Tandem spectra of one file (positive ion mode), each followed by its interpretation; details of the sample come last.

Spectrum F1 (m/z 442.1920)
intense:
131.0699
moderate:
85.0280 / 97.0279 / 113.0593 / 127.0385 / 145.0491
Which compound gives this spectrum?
Likely formula C17H28O12 ([M+NH4]+, ion C17H32NO12+). (p = 0.99). Retention 2.0 min.
Peaks:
- 85.0280 = C4H5O2+
- 97.0279 = C5H5O2+
- 113.0593 = C6H9O2+
- 127.0385 = C6H7O3+
- 131.0699 = C6H11O3+
- 145.0491 = C6H9O4+

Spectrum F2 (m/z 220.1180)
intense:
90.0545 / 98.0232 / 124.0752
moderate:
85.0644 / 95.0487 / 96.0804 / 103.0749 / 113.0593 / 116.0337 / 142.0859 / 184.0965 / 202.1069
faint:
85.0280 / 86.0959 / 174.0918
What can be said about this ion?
[M+H]+ of C9H17NO5. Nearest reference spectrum pantothenic acid, CC(C)(CO)C(O)C(=O)NCCC(=O)O; the fit is partial, so an isomer is as likely. (Organooxygen compounds). Retention 1.9 min.
Peaks:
- 85.0644 = C5H9O+
- 90.0545 = C3H8NO2+
- 95.0487 = C6H7O+
- 98.0232 = C4H4NO2+
- 116.0337 = C4H6NO3+
- 124.0752 = C7H10NO+ (loss of C2H8O4)
- 142.0859 = C7H12NO2+ (loss of C2H6O3)
- 184.0965 = C9H14NO3+ (loss of 2 H2O)
- 202.1069 = C9H16NO4+ (loss of H2O)

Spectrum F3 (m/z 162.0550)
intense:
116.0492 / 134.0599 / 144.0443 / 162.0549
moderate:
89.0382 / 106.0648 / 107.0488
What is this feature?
The ion is C9H8NO2+. (p = 1.00). Retention 1.9 min.
Peaks:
- 89.0382 = C7H5+ (loss of C2H3NO2)
- 106.0648 = C7H8N+ (loss of C2O2)
- 107.0488 = C7H7O+ (loss of C2HNO)
- 116.0492 = C8H6N+ (loss of CH2O2)
- 134.0599 = C8H8NO+ (loss of CO)
- 144.0443 = C9H6NO+ (loss of H2O)
- 162.0549 = C9H8NO2+ precursor

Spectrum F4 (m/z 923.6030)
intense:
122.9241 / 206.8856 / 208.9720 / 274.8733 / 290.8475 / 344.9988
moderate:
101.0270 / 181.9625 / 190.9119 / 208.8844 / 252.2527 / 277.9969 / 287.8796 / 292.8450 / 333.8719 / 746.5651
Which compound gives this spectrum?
Unknown. Retention 1.7 min.

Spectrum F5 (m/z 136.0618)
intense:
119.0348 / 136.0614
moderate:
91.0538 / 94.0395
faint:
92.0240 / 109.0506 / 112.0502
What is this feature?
The ion is C5H6N5+. Class: Imidazopyrimidines. (p = 1.00). Retention 1.8 min.
Peaks:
- 92.0240 = C4H2N3+ (loss of CH4N2)
- 94.0395 = C4H4N3+ (loss of CH2N2)
- 109.0506 = C4H5N4+ (loss of HCN)
- 119.0348 = C5H3N4+ (loss of NH3)
- 136.0614 = C5H6N5+ precursor

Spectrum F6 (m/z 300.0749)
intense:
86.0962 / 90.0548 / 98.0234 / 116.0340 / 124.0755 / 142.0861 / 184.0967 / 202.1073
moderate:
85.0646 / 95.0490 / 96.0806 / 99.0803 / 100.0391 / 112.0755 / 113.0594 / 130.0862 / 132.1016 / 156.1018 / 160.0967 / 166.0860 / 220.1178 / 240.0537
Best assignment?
Likely formula C9H17NO8S ([M+H]+, ion C9H18NO8S+). Class: Carboxylic acids and derivatives. (p = 0.99). Retention 1.9 min.
Peaks:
- 85.0646 = C5H9O+
- 86.0962 = C5H12N+
- 90.0548 = C3H8NO2+
- 95.0490 = C6H7O+
- 96.0806 = C6H10N+
- 98.0234 = C4H4NO2+
- 99.0803 = C6H11O+
- 100.0391 = C4H6NO2+
- 112.0755 = C6H10NO+
- 113.0594 = C6H9O2+
- 116.0340 = C4H6NO3+
- 124.0755 = C7H10NO+
- 130.0862 = C6H12NO2+
- 132.1016 = C6H14NO2+
- 142.0861 = C7H12NO2+
- 156.1018 = C8H14NO2+
- 160.0967 = C7H14NO3+
- 202.1073 = C9H16NO4+ (loss of H2O4S)
- 220.1178 = C9H18NO5+ (loss of SO3)
- 240.0537 = C7H14NO6S+ (loss of C2H4O2)
Ranked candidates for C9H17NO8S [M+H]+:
- CC(C)(COS(=O)(=O)O)C(O)C(=O)NCCC(=O)O (in silico) 14%
- CC(C)(CO)C(OS(=O)(=O)O)C(=O)NCCC(=O)O (in silico) 4%
- CC(C)(CO)C(O)C(=O)NCCC(=O)OS(=O)(=O)O 3%
- none of these 79%

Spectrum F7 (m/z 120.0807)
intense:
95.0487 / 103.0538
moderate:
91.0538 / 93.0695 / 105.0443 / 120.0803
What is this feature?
The ion is C8H10N+. (p = 1.00). Retention 2.0 min.
Peaks:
- 91.0538 = C7H7+ (loss of CH3N)
- 93.0695 = C7H9+ (loss of HCN)
- 103.0538 = C8H7+ (loss of NH3)
- 120.0803 = C8H10N+ precursor

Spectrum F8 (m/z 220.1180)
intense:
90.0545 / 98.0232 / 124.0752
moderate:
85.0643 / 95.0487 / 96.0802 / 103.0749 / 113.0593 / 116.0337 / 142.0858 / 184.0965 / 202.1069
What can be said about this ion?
[M+H]+ of pantothenic acid (C9H17NO5); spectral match. CC(C)(CO)C(O)C(=O)NCCC(=O)O Regioisomers cannot be ruled out by MS2. Retention 2.1 min.
Peaks:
- 85.0643 = C5H9O+
- 90.0545 = C3H8NO2+
- 95.0487 = C6H7O+
- 98.0232 = C4H4NO2+
- 116.0337 = C4H6NO3+ (*C(=O)NCCC(=O)O)
- 124.0752 = C7H10NO+ (loss of C2H8O4)
- 142.0858 = C7H12NO2+ (loss of C2H6O3)
- 184.0965 = C9H14NO3+ (loss of 2 H2O)
- 202.1069 = C9H16NO4+ (loss of H2O)

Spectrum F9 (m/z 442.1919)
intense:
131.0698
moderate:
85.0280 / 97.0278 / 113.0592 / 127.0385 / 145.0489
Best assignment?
Likely formula C17H28O12 ([M+NH4]+, ion C17H32NO12+). (p = 0.99). Retention 2.1 min.
Peaks:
- 85.0280 = C4H5O2+
- 97.0278 = C5H5O2+
- 113.0592 = C6H9O2+
- 127.0385 = C6H7O3+
- 131.0698 = C6H11O3+
- 145.0489 = C6H9O4+

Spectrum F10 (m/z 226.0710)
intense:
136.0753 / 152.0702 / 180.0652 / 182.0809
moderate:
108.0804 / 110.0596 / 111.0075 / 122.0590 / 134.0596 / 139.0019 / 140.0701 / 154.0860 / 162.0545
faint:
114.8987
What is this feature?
Likely formula C10H11NO5 ([M+H]+, ion C10H12NO5+). (p = 0.90). Retention 2.1 min.
Peaks:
- 108.0804 = C7H10N+
- 110.0596 = C6H8NO+
- 111.0075 = C5H3O3+
- 122.0590 = C7H8NO+
- 134.0596 = C8H8NO+ (loss of C2H4O4)
- 136.0753 = C8H10NO+ (loss of C2H2O4)
- 140.0701 = C7H10NO2+ (loss of C3H2O3)
- 152.0702 = C8H10NO2+ (loss of C2H2O3)
- 154.0860 = C8H12NO2+ (loss of C2O3)
- 162.0545 = C9H8NO2+ (loss of CH2O2 + H2O)
- 180.0652 = C9H10NO3+ (loss of CH2O2)
- 182.0809 = C9H12NO3+ (loss of CO2)

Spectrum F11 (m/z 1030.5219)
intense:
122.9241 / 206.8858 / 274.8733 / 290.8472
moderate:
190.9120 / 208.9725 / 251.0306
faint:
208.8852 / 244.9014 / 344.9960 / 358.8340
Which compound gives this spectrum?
Unknown. Retention 1.6 min.

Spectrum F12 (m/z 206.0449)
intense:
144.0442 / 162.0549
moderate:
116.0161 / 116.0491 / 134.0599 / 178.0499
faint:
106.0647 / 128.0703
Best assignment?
Likely formula C10H7NO4 ([M+H]+, ion C10H8NO4+). Class: Quinolines and derivatives. (p = 0.98). Retention 2.0 min.
Peaks:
- 106.0647 = C7H8N+ (loss of C3O4)
- 116.0491 = C8H6N+ (loss of C2H2O4)
- 134.0599 = C8H8NO+ (loss of C2O3)
- 144.0442 = C9H6NO+ (loss of CH2O3)
- 162.0549 = C9H8NO2+ (loss of CO2)
- 178.0499 = C9H8NO3+ (loss of CO)

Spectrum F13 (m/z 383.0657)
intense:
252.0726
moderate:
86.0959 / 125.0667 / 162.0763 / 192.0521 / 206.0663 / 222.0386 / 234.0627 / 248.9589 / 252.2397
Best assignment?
No annotation. Retention 1.9 min.

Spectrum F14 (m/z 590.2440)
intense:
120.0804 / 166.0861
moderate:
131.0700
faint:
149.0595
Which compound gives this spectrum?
The ion is C26H40NO14+. Class: Carboxylic acids and derivatives. (p = 0.99). Retention 2.0 min.
Peaks:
- 120.0804 = C8H10N+
- 131.0700 = C6H11O3+
- 149.0595 = C9H9O2+
- 166.0861 = C9H12NO2+

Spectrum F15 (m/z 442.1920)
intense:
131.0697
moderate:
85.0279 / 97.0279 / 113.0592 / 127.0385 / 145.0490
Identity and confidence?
Likely formula C17H28O12 ([M+NH4]+, ion C17H32NO12+). (p = 0.99). Retention 2.0 min.
Peaks:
- 85.0279 = C4H5O2+
- 97.0279 = C5H5O2+
- 113.0592 = C6H9O2+
- 127.0385 = C6H7O3+
- 131.0697 = C6H11O3+
- 145.0490 = C6H9O4+

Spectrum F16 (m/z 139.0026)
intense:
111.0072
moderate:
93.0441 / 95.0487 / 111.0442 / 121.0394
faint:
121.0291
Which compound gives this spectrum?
The ion is C6H3O4+. (p = 0.98). Retention 2.1 min.
Peaks:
- 111.0072 = C5H3O3+ (loss of CO)

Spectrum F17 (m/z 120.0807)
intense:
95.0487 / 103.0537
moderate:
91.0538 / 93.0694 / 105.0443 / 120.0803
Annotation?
The ion is C8H10N+. (p = 1.00). Retention 2.1 min.
Peaks:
- 91.0538 = C7H7+ (loss of CH3N)
- 93.0694 = C7H9+ (loss of HCN)
- 103.0537 = C8H7+ (loss of NH3)
- 120.0803 = C8H10N+ precursor

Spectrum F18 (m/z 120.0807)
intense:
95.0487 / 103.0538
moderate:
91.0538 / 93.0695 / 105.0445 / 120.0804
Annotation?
The ion is C8H10N+. (p = 1.00). Retention 1.9 min.
Peaks:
- 91.0538 = C7H7+ (loss of CH3N)
- 93.0695 = C7H9+ (loss of HCN)
- 103.0538 = C8H7+ (loss of NH3)
- 120.0804 = C8H10N+ precursor

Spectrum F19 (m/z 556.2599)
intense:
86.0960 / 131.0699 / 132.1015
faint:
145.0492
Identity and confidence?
Best ion formula, uncertain: C23H42NO14+. (p = 0.81). Retention 1.9 min.
Peaks:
- 86.0960 = C5H12N+
- 131.0699 = C6H11O3+
- 132.1015 = C6H14NO2+
- 145.0492 = C6H9O4+

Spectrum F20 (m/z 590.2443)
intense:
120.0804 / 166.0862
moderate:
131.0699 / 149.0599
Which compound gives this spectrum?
The ion is C26H40NO14+. Class: Carboxylic acids and derivatives. (p = 0.99). Retention 1.9 min.
Peaks:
- 120.0804 = C8H10N+
- 131.0699 = C6H11O3+
- 149.0599 = C9H9O2+
- 166.0862 = C9H12NO2+

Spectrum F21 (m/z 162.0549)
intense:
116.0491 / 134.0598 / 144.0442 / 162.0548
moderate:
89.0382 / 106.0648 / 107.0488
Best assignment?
The ion is C9H8NO2+. (p = 1.00). Retention 2.1 min.
Peaks:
- 89.0382 = C7H5+ (loss of C2H3NO2)
- 106.0648 = C7H8N+ (loss of C2O2)
- 107.0488 = C7H7O+ (loss of C2HNO)
- 116.0491 = C8H6N+ (loss of CH2O2)
- 134.0598 = C8H8NO+ (loss of CO)
- 144.0442 = C9H6NO+ (loss of H2O)
- 162.0548 = C9H8NO2+ precursor

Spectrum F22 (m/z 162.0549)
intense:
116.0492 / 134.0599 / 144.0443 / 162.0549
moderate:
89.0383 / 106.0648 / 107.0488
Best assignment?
The ion is C9H8NO2+. (p = 1.00). Retention 2.0 min.
Peaks:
- 89.0383 = C7H5+ (loss of C2H3NO2)
- 106.0648 = C7H8N+ (loss of C2O2)
- 107.0488 = C7H7O+ (loss of C2HNO)
- 116.0492 = C8H6N+ (loss of CH2O2)
- 134.0599 = C8H8NO+ (loss of CO)
- 144.0443 = C9H6NO+ (loss of H2O)
- 162.0549 = C9H8NO2+ precursor

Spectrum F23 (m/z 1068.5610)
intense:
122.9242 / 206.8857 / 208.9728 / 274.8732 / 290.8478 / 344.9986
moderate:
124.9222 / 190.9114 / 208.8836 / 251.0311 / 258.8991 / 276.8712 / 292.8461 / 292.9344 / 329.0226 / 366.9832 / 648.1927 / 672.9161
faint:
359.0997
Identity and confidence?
No confident match or formula. Retention 1.6 min.

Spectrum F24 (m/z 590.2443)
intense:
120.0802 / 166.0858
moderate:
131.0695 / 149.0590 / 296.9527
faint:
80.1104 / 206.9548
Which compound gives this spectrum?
The ion is C26H40NO14+. Class: Carboxylic acids and derivatives. (p = 0.99). Retention 2.1 min.
Peaks:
- 120.0802 = C8H10N+
- 131.0695 = C6H11O3+
- 149.0590 = C9H9O2+
- 166.0858 = C9H12NO2+

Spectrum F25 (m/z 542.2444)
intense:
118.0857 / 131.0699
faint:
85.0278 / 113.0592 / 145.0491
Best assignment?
Best ion formula, uncertain: C22H40NO14+. (p = 0.53). Retention 1.9 min.
Peaks:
- 85.0278 = C4H5O2+
- 113.0592 = C6H9O2+
- 118.0857 = C5H12NO2+
- 131.0699 = C6H11O3+
- 145.0491 = C6H9O4+

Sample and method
Sample origin: Sorghum bicolor
Acquired on: Orbitrap Fusion
Material: root
Method: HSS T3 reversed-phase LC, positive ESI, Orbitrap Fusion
Strain: accession PI56
Data set: Sorghum Root Metabolomics
